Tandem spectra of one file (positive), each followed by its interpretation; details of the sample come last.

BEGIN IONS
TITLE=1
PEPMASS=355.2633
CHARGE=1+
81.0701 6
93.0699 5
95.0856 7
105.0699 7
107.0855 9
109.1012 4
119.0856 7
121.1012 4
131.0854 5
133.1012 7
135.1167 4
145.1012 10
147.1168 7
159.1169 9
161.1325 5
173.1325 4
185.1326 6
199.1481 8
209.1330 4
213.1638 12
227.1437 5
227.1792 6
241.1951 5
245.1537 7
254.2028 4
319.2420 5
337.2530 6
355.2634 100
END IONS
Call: Ion formula C24H35O2+; adduct and structure open. Observed at 254 s.
Fragment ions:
  355.2634 C24H35O2+ precursor
  337.2530 C24H33O+
  319.2420 C24H31+
  254.2028 C19H26+•
  245.1537 C16H21O2+
  241.1951 C18H25+
  227.1792 C17H23+
  227.1437 C16H19O+
  213.1638 C16H21+
  209.1330 C16H17+
  199.1481 C15H19+
  185.1326 C14H17+
  173.1325 C13H17+
  161.1325 C12H17+
  159.1169 C12H15+
  147.1168 C11H15+
  145.1012 C11H13+
  135.1167 C10H15+
  133.1012 C10H13+
  131.0854 C10H11+
  121.1012 C9H13+
  119.0856 C9H11+
  109.1012 C8H13+
  107.0855 C8H11+
  105.0699 C8H9+
  95.0856 C7H11+
  93.0699 C7H9+
  81.0701 C6H9+

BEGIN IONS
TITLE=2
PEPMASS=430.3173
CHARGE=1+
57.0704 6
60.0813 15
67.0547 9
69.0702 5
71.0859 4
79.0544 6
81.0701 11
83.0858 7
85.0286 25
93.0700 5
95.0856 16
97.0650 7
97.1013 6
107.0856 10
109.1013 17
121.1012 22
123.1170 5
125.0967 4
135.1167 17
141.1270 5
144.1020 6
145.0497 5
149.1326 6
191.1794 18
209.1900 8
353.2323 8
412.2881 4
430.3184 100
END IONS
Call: CAR 16:1;O2, C23H43NO6, [M+H]+; acylcarnitine by its class-specific fragments. Only the carbons, unsaturation and extra oxygens of the chain are known. Observed at 252 s.
Fragment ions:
  430.3184 C23H44NO6+ precursor
  353.2323 C20H33O5+
  209.1900 C14H25O+
  191.1794 C14H23+
  149.1326 C11H17+
  145.0497 C6H9O4+
  144.1020 C7H14NO2+
  141.1270 C9H17O+
  135.1167 C10H15+
  125.0967 C8H13O+
  123.1170 C9H15+
  121.1012 C9H13+
  109.1013 C8H13+
  107.0856 C8H11+
  97.1013 C7H13+
  97.0650 C6H9O+
  95.0856 C7H11+
  93.0700 C7H9+
  85.0286 C4H5O2+
  83.0858 C6H11+
  81.0701 C6H9+
  79.0544 C6H7+
  71.0859 C5H11+
  69.0702 C5H9+
  67.0547 C5H7+
  60.0813 C3H10N+
  57.0704 C4H9+

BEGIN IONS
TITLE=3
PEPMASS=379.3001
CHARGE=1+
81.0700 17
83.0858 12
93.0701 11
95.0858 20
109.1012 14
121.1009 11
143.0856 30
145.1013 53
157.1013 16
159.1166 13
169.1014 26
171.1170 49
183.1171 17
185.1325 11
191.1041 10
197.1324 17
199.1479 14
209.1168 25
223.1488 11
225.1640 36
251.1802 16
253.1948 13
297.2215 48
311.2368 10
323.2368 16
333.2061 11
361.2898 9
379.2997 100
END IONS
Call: Ion formula C27H39O+; adduct and structure open. Observed at 246 s.
Fragment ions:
  379.2997 C27H39O+ precursor
  361.2898 C27H37+
  323.2368 C23H31O+
  311.2368 C22H31O+
  297.2215 C21H29O+
  253.1948 C19H25+
  251.1802 C19H23+
  225.1640 C17H21+
  223.1488 C17H19+
  199.1479 C15H19+
  197.1324 C15H17+
  185.1325 C14H17+
  183.1171 C14H15+
  171.1170 C13H15+
  169.1014 C13H13+
  159.1166 C12H15+
  157.1013 C12H13+
  145.1013 C11H13+
  143.0856 C11H11+
  121.1009 C9H13+
  109.1012 C8H13+
  95.0858 C7H11+
  93.0701 C7H9+
  83.0858 C6H11+
  81.0700 C6H9+

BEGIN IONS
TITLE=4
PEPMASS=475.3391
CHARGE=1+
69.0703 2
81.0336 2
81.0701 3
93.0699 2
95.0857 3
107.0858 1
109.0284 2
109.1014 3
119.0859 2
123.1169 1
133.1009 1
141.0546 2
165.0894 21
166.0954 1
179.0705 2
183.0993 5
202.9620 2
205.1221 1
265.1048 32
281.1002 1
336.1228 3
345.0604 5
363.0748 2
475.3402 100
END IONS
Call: Likely formula C27H48O5 ([M+Na]+, ion C27H48NaO5+). This ion alone may not settle the call. Observed at 262 s.
Fragment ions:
  475.3402 C27H48NaO5+ precursor
  265.1048 C12H18NaO5+
  205.1221 C13H17O2+
  183.0993 C8H16NaO3+
  179.0705 C10H11O3+
  165.0894 C8H14NaO2+
  141.0546 C7H9O3+
  133.1009 C10H13+
  123.1169 C9H15+
  119.0859 C9H11+
  109.1014 C8H13+
  109.0284 C6H5O2+
  107.0858 C8H11+
  95.0857 C7H11+
  93.0699 C7H9+
  81.0701 C6H9+
  81.0336 C5H5O+
  69.0703 C5H9+

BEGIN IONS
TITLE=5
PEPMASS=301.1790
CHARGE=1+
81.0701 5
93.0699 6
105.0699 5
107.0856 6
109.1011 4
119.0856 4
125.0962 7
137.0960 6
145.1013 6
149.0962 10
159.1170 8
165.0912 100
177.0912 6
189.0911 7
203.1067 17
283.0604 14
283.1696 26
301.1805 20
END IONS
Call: Ion formula C19H25O3+; adduct and structure open. Observed at 255 s.
Fragment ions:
  301.1805 C19H25O3+ precursor
  283.1696 C19H23O2+
  203.1067 C13H15O2+
  189.0911 C12H13O2+
  177.0912 C11H13O2+
  165.0912 C10H13O2+
  159.1170 C12H15+
  149.0962 C10H13O+
  145.1013 C11H13+
  137.0960 C9H13O+
  125.0962 C8H13O+
  119.0856 C9H11+
  109.1011 C8H13+
  107.0856 C8H11+
  105.0699 C8H9+
  93.0699 C7H9+
  81.0701 C6H9+

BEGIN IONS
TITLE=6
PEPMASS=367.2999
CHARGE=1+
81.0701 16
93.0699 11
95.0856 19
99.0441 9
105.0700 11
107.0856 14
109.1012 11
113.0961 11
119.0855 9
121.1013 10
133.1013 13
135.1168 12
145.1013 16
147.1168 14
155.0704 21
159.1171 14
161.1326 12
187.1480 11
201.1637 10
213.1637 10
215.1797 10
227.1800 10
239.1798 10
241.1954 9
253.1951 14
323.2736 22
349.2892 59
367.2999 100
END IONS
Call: Ion formula C26H39O+; adduct and structure open. Observed at 250 s.
Fragment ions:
  367.2999 C26H39O+ precursor
  349.2892 C26H37+
  323.2736 C24H35+
  253.1951 C19H25+
  241.1954 C18H25+
  239.1798 C18H23+
  227.1800 C17H23+
  215.1797 C16H23+
  213.1637 C16H21+
  201.1637 C15H21+
  187.1480 C14H19+
  161.1326 C12H17+
  159.1171 C12H15+
  147.1168 C11H15+
  145.1013 C11H13+
  135.1168 C10H15+
  133.1013 C10H13+
  121.1013 C9H13+
  119.0855 C9H11+
  113.0961 C7H13O+
  109.1012 C8H13+
  107.0856 C8H11+
  105.0700 C8H9+
  95.0856 C7H11+
  93.0699 C7H9+
  81.0701 C6H9+

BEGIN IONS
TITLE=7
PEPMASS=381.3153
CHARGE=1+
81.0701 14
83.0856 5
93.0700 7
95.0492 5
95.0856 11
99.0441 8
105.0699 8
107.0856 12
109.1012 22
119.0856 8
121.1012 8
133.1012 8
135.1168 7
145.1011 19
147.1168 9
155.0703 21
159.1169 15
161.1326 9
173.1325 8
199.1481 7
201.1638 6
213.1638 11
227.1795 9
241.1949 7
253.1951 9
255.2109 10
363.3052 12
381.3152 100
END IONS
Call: Ion formula C27H41O+; adduct and structure open. Likely class: Steroids and steroid derivatives. Possibly formed in the source. Observed at 262 s.
Fragment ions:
  381.3152 C27H41O+ precursor
  363.3052 C27H39+
  255.2109 C19H27+
  253.1951 C19H25+
  241.1949 C18H25+
  227.1795 C17H23+
  213.1638 C16H21+
  201.1638 C15H21+
  199.1481 C15H19+
  173.1325 C13H17+
  161.1326 C12H17+
  159.1169 C12H15+
  147.1168 C11H15+
  145.1011 C11H13+
  135.1168 C10H15+
  133.1012 C10H13+
  121.1012 C9H13+
  119.0856 C9H11+
  109.1012 C8H13+
  107.0856 C8H11+
  105.0699 C8H9+
  95.0856 C7H11+
  95.0492 C6H7O+
  93.0700 C7H9+
  83.0856 C6H11+
  81.0701 C6H9+

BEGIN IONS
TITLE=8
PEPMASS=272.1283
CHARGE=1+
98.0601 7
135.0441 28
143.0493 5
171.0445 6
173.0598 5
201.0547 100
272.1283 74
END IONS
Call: C16H17NO3, [M+H]+: Piperyline or an isomer (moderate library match). O=C(C=CC=Cc1ccc2c(c1)OCO2)N1CCCC1. Observed at 252 s.
Fragment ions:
  272.1283 C16H18NO3+ precursor
  201.0547 C12H9O3+
  173.0598 C11H9O2+
  171.0445 C11H7O2+
  143.0493 C10H7O+
  135.0441 C8H7O2+
  98.0601 C5H8NO+

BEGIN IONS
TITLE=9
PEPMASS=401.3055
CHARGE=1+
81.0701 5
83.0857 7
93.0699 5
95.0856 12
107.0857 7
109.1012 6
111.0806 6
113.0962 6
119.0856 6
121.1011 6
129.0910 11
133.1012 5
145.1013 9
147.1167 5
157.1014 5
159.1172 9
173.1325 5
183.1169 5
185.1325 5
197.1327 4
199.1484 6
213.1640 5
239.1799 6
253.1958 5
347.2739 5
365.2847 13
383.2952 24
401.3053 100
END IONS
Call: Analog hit: 9-acetyl-17-hydroxy-10,14-dimethyl-20-oxahexacyclo[11.9.0.0<2,10>.0<4,9>.0<14, 19>.0<19,21>]docosane | CC(=O)C12CCCCC1CC1C3CC4OC45CC(O)CCC5(C)C3CCC12C | [M+H]+ | delta +14.0157 | +CH2. So [M+H]+ of C26H40O3. The formula is firmer than the structure. Observed at 248 s.
Fragment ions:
  401.3053 C26H41O3+ precursor
  383.2952 C26H39O2+
  365.2847 C26H37O+
  347.2739 C26H35+
  239.1799 C18H23+
  213.1640 C16H21+
  199.1484 C15H19+
  197.1327 C15H17+
  185.1325 C14H17+
  183.1169 C14H15+
  173.1325 C13H17+
  159.1172 C12H15+
  157.1014 C12H13+
  147.1167 C11H15+
  145.1013 C11H13+
  133.1012 C10H13+
  121.1011 C9H13+
  119.0856 C9H11+
  109.1012 C8H13+
  107.0857 C8H11+
  95.0856 C7H11+
  93.0699 C7H9+
  81.0701 C6H9+

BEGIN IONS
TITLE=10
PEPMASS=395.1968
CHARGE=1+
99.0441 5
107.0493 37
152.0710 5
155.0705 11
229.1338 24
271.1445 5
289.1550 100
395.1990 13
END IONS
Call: Likely formula C23H26N2O4 ([M+H]+, ion C23H27N2O4+). Observed at 245 s.
Fragment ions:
  395.1990 C23H27N2O4+ precursor
  289.1550 C16H21N2O3+
  271.1445 C16H19N2O2+
  229.1338 C14H17N2O+
  155.0705 C8H11O3+
  152.0710 C8H10NO2+
  107.0493 C7H7O+
  99.0441 C5H7O2+

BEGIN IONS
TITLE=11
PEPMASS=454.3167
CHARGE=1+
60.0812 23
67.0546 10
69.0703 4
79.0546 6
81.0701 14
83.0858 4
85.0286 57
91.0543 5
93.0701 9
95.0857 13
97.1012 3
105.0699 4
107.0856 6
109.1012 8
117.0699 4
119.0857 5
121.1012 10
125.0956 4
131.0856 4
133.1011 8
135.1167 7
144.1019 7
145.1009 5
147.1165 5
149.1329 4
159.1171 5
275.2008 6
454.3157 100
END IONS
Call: [M+H]+ of CAR 18:3;O2, C25H43NO6 (rule-based lipid annotation). The places of the oxygens and of any double bond are not determined. Observed at 257 s.
Fragment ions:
  454.3157 C25H44NO6+ precursor
  275.2008 C18H27O2+
  159.1171 C12H15+
  149.1329 C11H17+
  147.1165 C11H15+
  145.1009 C11H13+
  144.1019 C7H14NO2+
  135.1167 C10H15+
  133.1011 C10H13+
  131.0856 C10H11+
  125.0956 C8H13O+
  121.1012 C9H13+
  119.0857 C9H11+
  117.0699 C9H9+
  109.1012 C8H13+
  107.0856 C8H11+
  105.0699 C8H9+
  97.1012 C7H13+
  95.0857 C7H11+
  93.0701 C7H9+
  91.0543 C7H7+
  85.0286 C4H5O2+
  83.0858 C6H11+
  81.0701 C6H9+
  79.0546 C6H7+
  69.0703 C5H9+
  67.0546 C5H7+
  60.0812 C3H10N+

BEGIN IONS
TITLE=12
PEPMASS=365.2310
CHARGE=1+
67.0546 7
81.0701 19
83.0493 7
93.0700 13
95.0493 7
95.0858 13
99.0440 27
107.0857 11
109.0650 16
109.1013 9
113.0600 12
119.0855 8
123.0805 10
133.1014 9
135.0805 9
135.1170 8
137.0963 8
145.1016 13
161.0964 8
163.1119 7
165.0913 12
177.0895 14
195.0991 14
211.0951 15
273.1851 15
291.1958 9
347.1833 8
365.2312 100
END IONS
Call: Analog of 5-(1,2,4a,5-tetramethyl-7-oxo-3,4,8,8a-tetrahydro-2H-naphthalen-1-yl)-3-methylpentanoic acid (CC1=CC(=O)CC2C1(C)CCC(C)C2(C)CCC(C)CC(=O)O); mass difference +43.9898, +CO2. Likely C21H32O5, observed as [M+H]+. The formula is firmer than the structure. Observed at 247 s.
Fragment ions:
  365.2312 C21H33O5+ precursor
  165.0913 C10H13O2+
  163.1119 C11H15O+
  145.1016 C11H13+
  137.0963 C9H13O+
  135.1170 C10H15+
  135.0805 C9H11O+
  133.1014 C10H13+
  123.0805 C8H11O+
  119.0855 C9H11+
  113.0600 C6H9O2+
  109.1013 C8H13+
  109.0650 C7H9O+
  107.0857 C8H11+
  99.0440 C5H7O2+
  95.0858 C7H11+
  95.0493 C6H7O+
  93.0700 C7H9+
  83.0493 C5H7O+
  81.0701 C6H9+
  67.0546 C5H7+

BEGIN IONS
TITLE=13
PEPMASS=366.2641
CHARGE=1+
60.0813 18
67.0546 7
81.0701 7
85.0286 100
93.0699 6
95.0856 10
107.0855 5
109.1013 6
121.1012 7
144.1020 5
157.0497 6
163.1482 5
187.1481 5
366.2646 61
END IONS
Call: Lipid: CAR 14:3 (C21H35NO4, [M+H]+). Double-bond position and branching are not determined. Observed at 259 s.
Fragment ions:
  366.2646 C21H36NO4+ precursor
  187.1481 C14H19+
  163.1482 C12H19+
  157.0497 C7H9O4+
  144.1020 C7H14NO2+
  121.1012 C9H13+
  109.1013 C8H13+
  107.0855 C8H11+
  95.0856 C7H11+
  93.0699 C7H9+
  85.0286 C4H5O2+
  81.0701 C6H9+
  67.0546 C5H7+
  60.0813 C3H10N+

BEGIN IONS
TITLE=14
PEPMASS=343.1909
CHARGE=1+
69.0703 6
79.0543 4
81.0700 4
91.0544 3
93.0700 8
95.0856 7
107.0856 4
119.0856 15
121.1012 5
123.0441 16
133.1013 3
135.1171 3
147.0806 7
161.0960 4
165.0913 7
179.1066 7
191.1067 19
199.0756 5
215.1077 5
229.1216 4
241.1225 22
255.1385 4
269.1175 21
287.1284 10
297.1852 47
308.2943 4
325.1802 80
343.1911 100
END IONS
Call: Ion formula C21H27O4+; adduct and structure open. Observed at 249 s.
Fragment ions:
  343.1911 C21H27O4+ precursor
  325.1802 C21H25O3+
  297.1852 C20H25O2+
  287.1284 C17H19O4+
  269.1175 C17H17O3+
  255.1385 C17H19O2+
  241.1225 C16H17O2+
  229.1216 C15H17O2+
  215.1077 C14H15O2+
  199.0756 C13H11O2+
  191.1067 C12H15O2+
  179.1066 C11H15O2+
  165.0913 C10H13O2+
  161.0960 C11H13O+
  147.0806 C10H11O+
  135.1171 C10H15+
  133.1013 C10H13+
  123.0441 C7H7O2+
  121.1012 C9H13+
  119.0856 C9H11+
  107.0856 C8H11+
  95.0856 C7H11+
  93.0700 C7H9+
  91.0544 C7H7+
  81.0700 C6H9+
  79.0543 C6H7+
  69.0703 C5H9+

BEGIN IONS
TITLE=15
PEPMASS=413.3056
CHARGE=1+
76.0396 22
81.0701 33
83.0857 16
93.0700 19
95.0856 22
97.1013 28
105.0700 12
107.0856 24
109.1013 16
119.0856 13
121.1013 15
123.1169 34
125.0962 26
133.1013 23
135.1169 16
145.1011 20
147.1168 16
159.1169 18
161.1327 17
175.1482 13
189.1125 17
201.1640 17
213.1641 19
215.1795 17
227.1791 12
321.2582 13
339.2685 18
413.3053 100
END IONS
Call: Ion formula C27H41O3+; adduct and structure open. Observed at 259 s.
Fragment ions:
  413.3053 C27H41O3+ precursor
  339.2685 C24H35O+
  321.2582 C24H33+
  227.1791 C17H23+
  215.1795 C16H23+
  213.1641 C16H21+
  201.1640 C15H21+
  175.1482 C13H19+
  161.1327 C12H17+
  159.1169 C12H15+
  147.1168 C11H15+
  145.1011 C11H13+
  135.1169 C10H15+
  133.1013 C10H13+
  125.0962 C8H13O+
  123.1169 C9H15+
  121.1013 C9H13+
  119.0856 C9H11+
  109.1013 C8H13+
  107.0856 C8H11+
  105.0700 C8H9+
  97.1013 C7H13+
  95.0856 C7H11+
  93.0700 C7H9+
  83.0857 C6H11+
  81.0701 C6H9+

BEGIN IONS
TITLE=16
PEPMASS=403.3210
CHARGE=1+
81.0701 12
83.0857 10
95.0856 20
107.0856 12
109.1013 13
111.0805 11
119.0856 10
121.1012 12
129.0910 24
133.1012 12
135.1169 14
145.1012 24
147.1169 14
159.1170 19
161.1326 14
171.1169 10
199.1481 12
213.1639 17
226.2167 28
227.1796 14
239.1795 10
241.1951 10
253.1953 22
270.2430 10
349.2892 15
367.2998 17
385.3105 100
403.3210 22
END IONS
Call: Ion formula C26H43O3+; adduct and structure open. Observed at 250 s.
Fragment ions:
  403.3210 C26H43O3+ precursor
  385.3105 C26H41O2+
  367.2998 C26H39O+
  349.2892 C26H37+
  241.1951 C18H25+
  227.1796 C17H23+
  213.1639 C16H21+
  199.1481 C15H19+
  171.1169 C13H15+
  161.1326 C12H17+
  159.1170 C12H15+
  147.1169 C11H15+
  145.1012 C11H13+
  135.1169 C10H15+
  133.1012 C10H13+
  129.0910 C7H13O2+
  121.1012 C9H13+
  119.0856 C9H11+
  111.0805 C7H11O+
  109.1013 C8H13+
  107.0856 C8H11+
  95.0856 C7H11+
  83.0857 C6H11+
  81.0701 C6H9+

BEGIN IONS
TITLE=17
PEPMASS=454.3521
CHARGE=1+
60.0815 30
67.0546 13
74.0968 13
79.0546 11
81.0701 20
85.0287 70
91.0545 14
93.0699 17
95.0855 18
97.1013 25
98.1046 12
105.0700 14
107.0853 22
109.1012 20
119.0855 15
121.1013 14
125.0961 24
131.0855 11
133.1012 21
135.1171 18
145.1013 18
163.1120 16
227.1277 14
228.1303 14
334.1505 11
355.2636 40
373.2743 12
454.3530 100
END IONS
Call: Lipid: CAR 19:2;O (C26H47NO5, [M+H]+). Only the carbons, unsaturation and extra oxygens of the chain are known. Observed at 254 s.
Fragment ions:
  454.3530 C26H48NO5+ precursor
  373.2743 C24H37O3+
  355.2636 C24H35O2+
  227.1277 C12H19O4+
  163.1120 C11H15O+
  145.1013 C11H13+
  135.1171 C10H15+
  133.1012 C10H13+
  131.0855 C10H11+
  125.0961 C8H13O+
  121.1013 C9H13+
  119.0855 C9H11+
  109.1012 C8H13+
  107.0853 C8H11+
  105.0700 C8H9+
  97.1013 C7H13+
  95.0855 C7H11+
  93.0699 C7H9+
  91.0545 C7H7+
  85.0287 C4H5O2+
  81.0701 C6H9+
  79.0546 C6H7+
  74.0968 C4H12N+
  67.0546 C5H7+
  60.0815 C3H10N+

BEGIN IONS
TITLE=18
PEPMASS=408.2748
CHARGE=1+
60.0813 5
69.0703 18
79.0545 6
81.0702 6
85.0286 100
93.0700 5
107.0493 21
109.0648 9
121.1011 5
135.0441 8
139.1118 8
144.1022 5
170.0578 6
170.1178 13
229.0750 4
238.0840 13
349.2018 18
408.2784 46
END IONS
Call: [M+H]+ of CAR 16:4;O, C23H37NO5 (rule-based lipid annotation). Observed at 245 s.
Fragment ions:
  408.2784 C23H38NO5+ precursor
  349.2018 C20H29O5+
  238.0840 C12H14O5+•
  170.1178 C9H16NO2+
  144.1022 C7H14NO2+
  139.1118 C9H15O+
  135.0441 C8H7O2+
  121.1011 C9H13+
  109.0648 C7H9O+
  107.0493 C7H7O+
  93.0700 C7H9+
  85.0286 C4H5O2+
  81.0702 C6H9+
  79.0545 C6H7+
  69.0703 C5H9+
  60.0813 C3H10N+

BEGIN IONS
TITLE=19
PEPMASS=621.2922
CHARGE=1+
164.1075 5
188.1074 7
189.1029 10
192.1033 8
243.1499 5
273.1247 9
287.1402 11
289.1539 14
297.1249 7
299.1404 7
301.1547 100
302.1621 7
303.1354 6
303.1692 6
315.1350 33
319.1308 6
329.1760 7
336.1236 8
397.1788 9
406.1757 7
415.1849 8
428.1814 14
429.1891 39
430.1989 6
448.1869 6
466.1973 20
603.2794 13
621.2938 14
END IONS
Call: Likely formula C33H40N4O8 ([M+H]+, ion C33H41N4O8+). Observed at 257 s.
Fragment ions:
  621.2938 C33H41N4O8+ precursor
  466.1973 C25H28N3O6+
  448.1869 C25H26N3O5+
  429.1891 C22H27N3O6+•
  428.1814 C22H26N3O6+
  406.1757 C23H24N3O4+
  336.1236 C20H18NO4+
  315.1350 C17H19N2O4+
  301.1547 C17H21N2O3+
  289.1539 C16H21N2O3+
  287.1402 C16H19N2O3+
  243.1499 C15H19N2O+
  189.1029 C11H13N2O+
  188.1074 C12H14NO+
  164.1075 C10H14NO+

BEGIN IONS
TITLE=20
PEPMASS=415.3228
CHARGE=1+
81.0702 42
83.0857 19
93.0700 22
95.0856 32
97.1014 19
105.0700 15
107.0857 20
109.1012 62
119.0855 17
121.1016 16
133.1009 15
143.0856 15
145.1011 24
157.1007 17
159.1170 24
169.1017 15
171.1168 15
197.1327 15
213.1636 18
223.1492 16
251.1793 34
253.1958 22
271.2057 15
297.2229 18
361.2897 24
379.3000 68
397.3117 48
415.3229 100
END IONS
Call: Ion formula C27H43O3+; adduct and structure open. Observed at 246 s.
Fragment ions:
  415.3229 C27H43O3+ precursor
  379.3000 C27H39O+
  361.2897 C27H37+
  271.2057 C19H27O+
  253.1958 C19H25+
  223.1492 C17H19+
  213.1636 C16H21+
  197.1327 C15H17+
  171.1168 C13H15+
  169.1017 C13H13+
  159.1170 C12H15+
  157.1007 C12H13+
  145.1011 C11H13+
  143.0856 C11H11+
  133.1009 C10H13+
  121.1016 C9H13+
  119.0855 C9H11+
  109.1012 C8H13+
  107.0857 C8H11+
  105.0700 C8H9+
  97.1014 C7H13+
  95.0856 C7H11+
  93.0700 C7H9+
  83.0857 C6H11+
  81.0702 C6H9+

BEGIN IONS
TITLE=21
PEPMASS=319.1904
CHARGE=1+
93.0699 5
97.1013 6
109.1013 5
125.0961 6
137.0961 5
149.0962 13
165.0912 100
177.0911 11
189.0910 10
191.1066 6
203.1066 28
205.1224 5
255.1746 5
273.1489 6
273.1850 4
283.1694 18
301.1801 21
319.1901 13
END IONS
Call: Ion formula C19H27O4+; adduct and structure open. Observed at 253 s.
Fragment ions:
  319.1901 C19H27O4+ precursor
  301.1801 C19H25O3+
  283.1694 C19H23O2+
  273.1850 C18H25O2+
  273.1489 C17H21O3+
  255.1746 C18H23O+
  205.1224 C13H17O2+
  203.1066 C13H15O2+
  191.1066 C12H15O2+
  189.0910 C12H13O2+
  177.0911 C11H13O2+
  165.0912 C10H13O2+
  149.0962 C10H13O+
  137.0961 C9H13O+
  125.0961 C8H13O+
  109.1013 C8H13+
  97.1013 C7H13+
  93.0699 C7H9+

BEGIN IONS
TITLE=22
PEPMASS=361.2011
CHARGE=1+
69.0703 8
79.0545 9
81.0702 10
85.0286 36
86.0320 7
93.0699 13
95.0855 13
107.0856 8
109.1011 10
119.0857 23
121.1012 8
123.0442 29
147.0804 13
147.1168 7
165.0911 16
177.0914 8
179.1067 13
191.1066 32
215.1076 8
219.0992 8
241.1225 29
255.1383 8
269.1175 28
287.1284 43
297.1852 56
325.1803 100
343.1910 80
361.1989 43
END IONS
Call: Ion formula C21H29O5+; adduct and structure open. Observed at 250 s.
Fragment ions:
  361.1989 C21H29O5+ precursor
  343.1910 C21H27O4+
  325.1803 C21H25O3+
  297.1852 C20H25O2+
  287.1284 C17H19O4+
  255.1383 C17H19O2+
  241.1225 C16H17O2+
  215.1076 C14H15O2+
  191.1066 C12H15O2+
  179.1067 C11H15O2+
  177.0914 C11H13O2+
  165.0911 C10H13O2+
  147.1168 C11H15+
  147.0804 C10H11O+
  123.0442 C7H7O2+
  121.1012 C9H13+
  119.0857 C9H11+
  109.1011 C8H13+
  107.0856 C8H11+
  95.0855 C7H11+
  93.0699 C7H9+
  85.0286 C4H5O2+
  81.0702 C6H9+
  79.0545 C6H7+
  69.0703 C5H9+

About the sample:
Organism: Homo sapiens
MS platform: Q Exactive
Study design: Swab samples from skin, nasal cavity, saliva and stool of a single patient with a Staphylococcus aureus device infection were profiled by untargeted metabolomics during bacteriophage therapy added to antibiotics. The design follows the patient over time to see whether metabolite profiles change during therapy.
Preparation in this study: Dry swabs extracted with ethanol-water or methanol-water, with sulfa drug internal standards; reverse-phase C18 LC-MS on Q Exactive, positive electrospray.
Material: feces swab
Clinical group: Staphylococcus aureus device infection
Treatment: bacteriophage therapy with antibiotics
Time: day 3
Extract: ethanol-water (9:1)
Method: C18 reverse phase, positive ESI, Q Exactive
Project: Bacteriophage
Keywords: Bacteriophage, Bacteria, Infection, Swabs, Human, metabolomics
